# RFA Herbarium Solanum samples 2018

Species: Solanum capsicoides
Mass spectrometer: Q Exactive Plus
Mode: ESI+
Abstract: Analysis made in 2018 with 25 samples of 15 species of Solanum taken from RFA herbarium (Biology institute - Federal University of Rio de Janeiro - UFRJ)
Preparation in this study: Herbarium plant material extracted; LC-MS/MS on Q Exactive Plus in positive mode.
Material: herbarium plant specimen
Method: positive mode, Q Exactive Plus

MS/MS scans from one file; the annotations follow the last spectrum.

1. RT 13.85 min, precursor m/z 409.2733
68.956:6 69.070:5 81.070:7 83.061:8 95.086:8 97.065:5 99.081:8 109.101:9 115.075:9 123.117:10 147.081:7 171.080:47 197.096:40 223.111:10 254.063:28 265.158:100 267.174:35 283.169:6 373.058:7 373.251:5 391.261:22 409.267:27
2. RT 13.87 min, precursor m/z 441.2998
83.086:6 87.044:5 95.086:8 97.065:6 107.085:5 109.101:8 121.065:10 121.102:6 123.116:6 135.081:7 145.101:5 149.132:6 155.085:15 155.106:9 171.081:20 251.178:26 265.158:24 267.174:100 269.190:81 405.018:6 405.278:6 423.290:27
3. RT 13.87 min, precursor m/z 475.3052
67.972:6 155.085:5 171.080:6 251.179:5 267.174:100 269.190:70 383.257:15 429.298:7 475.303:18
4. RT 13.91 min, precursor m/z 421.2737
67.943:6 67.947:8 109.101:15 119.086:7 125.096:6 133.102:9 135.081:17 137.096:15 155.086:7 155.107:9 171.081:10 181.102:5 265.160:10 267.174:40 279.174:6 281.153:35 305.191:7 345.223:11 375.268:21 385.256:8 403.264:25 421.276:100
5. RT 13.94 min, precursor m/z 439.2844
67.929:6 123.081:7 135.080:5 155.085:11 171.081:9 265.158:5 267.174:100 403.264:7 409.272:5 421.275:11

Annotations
1 (409.2733): Ion formula C27H37O3+; adduct and structure open. Class: Steroids and steroid derivatives.
Annotated peaks: 69.070 = C5H9+; 81.070 = C6H9+; 95.086 = C7H11+; 97.065 = C6H9O+; 99.081 = C6H11O+; 109.101 = C8H13+; 115.075 = C6H11O2+; 123.117 = C9H15+; 147.081 = C10H11O+; 171.080 = C12H11O+; 197.096 = C14H13O+; 223.111 = C16H15O+ (C11H22O2 lost); 265.158 = C19H21O+ (C8H16O2 lost); 267.174 = C19H23O+ (C8H14O2 lost); 283.169 = C19H23O2+ (C8H14O lost)
2 (441.2998): Ion formula C28H41O4+; adduct and structure open. Class: Steroids and steroid derivatives.
Annotated peaks: 83.086 = C6H11+; 87.044 = C4H7O2+; 95.086 = C7H11+; 97.065 = C6H9O+; 107.085 = C8H11+; 109.101 = C8H13+; 121.065 = C8H9O+; 123.116 = C9H15+; 135.081 = C9H11O+; 145.101 = C11H13+; 149.132 = C11H17+; 155.085 = C12H11+; 155.106 = C9H15O2+; 171.081 = C12H11O+; 267.174 = C19H23O+ (C9H18O3 lost); 269.190 = C19H25O+ (C9H16O3 lost); 405.278 = C28H37O2+ (2 H2O lost); 423.290 = C28H39O3+ (H2O lost)
3 (475.3052): Ion formula C28H43O6+; adduct and structure open. Class: Steroids and steroid derivatives.
Annotated peaks: 155.085 = C12H11+; 171.080 = C12H11O+; 251.179 = C19H23+; 267.174 = C19H23O+; 269.190 = C19H25O+; 475.303 = C28H43O6+ (precursor)
4 (421.2737): Ion formula C28H37O3+; adduct and structure open. Class: Steroids and steroid derivatives.
Annotated peaks: 109.101 = C8H13+; 119.086 = C9H11+; 125.096 = C8H13O+; 133.102 = C10H13+; 135.081 = C9H11O+; 137.096 = C9H13O+; 155.086 = C12H11+; 155.107 = C9H15O2+; 171.081 = C12H11O+; 181.102 = C14H13+; 267.174 = C19H23O+ (C9H14O2 lost); 279.174 = C20H23O+ (C8H14O2 lost); 281.153 = C19H21O2+ (C9H16O lost); 305.191 = C22H25O+ (C6H12O2 lost); 375.268 = C27H35O+ (CH2O2 lost); 403.264 = C28H35O2+ (H2O lost); 421.276 = C28H37O3+ (precursor)
5 (439.2844): Ion formula C28H39O4+; adduct and structure open. Class: Steroids and steroid derivatives.
Annotated peaks: 123.081 = C8H11O+; 135.080 = C9H11O+; 155.085 = C12H11+; 171.081 = C12H11O+; 265.158 = C19H21O+ (C9H18O3 lost); 267.174 = C19H23O+ (C9H16O3 lost); 403.264 = C28H35O2+ (2 H2O lost)
